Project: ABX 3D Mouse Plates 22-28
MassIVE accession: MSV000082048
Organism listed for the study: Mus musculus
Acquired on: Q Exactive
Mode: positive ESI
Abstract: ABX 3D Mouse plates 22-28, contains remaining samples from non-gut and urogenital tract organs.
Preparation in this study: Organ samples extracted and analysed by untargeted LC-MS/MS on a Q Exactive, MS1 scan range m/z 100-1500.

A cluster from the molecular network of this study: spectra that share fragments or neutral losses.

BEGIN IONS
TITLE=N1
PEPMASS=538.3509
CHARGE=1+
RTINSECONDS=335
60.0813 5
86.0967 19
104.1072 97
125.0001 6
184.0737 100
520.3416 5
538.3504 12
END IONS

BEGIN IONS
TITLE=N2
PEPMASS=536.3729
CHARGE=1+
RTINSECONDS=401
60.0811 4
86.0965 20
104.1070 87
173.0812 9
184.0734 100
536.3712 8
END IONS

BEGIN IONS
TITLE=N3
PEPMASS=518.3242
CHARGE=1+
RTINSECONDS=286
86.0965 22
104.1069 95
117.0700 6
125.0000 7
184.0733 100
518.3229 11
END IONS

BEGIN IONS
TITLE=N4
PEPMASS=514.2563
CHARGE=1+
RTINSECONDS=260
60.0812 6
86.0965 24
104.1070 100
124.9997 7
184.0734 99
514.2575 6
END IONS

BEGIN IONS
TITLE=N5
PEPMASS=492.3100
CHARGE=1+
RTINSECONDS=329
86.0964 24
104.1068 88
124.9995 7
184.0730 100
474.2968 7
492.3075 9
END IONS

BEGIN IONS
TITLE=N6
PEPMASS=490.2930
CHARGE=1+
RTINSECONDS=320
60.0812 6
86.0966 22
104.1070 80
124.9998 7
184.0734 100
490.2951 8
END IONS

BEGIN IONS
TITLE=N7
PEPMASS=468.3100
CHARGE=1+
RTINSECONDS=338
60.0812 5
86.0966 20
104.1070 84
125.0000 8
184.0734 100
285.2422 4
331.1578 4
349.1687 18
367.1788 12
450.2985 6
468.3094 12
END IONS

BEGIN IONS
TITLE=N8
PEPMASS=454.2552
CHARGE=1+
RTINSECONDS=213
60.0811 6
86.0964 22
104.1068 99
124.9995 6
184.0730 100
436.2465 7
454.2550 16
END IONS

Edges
N1 = N8 +C6H12 (84.0956)
N1 = N4 +CH12 (24.0946)
N1 = N5 +C2H6O (46.0409)
N1 = N6 +C2H8O (48.0579)
N1 = N3 +H4O (20.0267)
N1 = N2 +O -CH2 (1.9780)
N1 = N7 +C4H6O (70.0409)

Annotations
N1: [M+H]+ of LPC 18:1;O, C26H52NO8P.
N8: C20H41NO8P+; most likely C20H40NO8P as [M+H]+. No structure assigned. Class: Glycerophospholipids.
N4: C25H41NO8P+ fits the precursor and fragments; [M+H]+ of C25H40NO8P. Structure not assigned.
N5: Lipid: LPC 16:2 (C24H46NO7P, [M+H]+). The chain is known only by its carbons and double bonds.
N6: Assigned ions: 184.0734 C5H15NO4P+, 124.9998 C2H6O4P+, 104.1070 C5H14NO+, 86.0966 C5H12N+, 60.0812 C3H10N+. Fragments are those of a lysophosphatidylcholine. Mass fits LPC 16:3, C24H44NO7P, as [M+H]+. The chain is known only by its carbons and double bonds.
N3: Level 3: LPC 18:3 | C26H48NO7P | [M+H]+. The chain is known only by its carbons and double bonds.
N2: Lipid: LPC 19:1 (C27H54NO7P, [M+H]+).
N7: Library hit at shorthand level: LPC 14:0 | C22H47NO7P | [M]+. Branching and the place of the chain on the backbone are not determined.
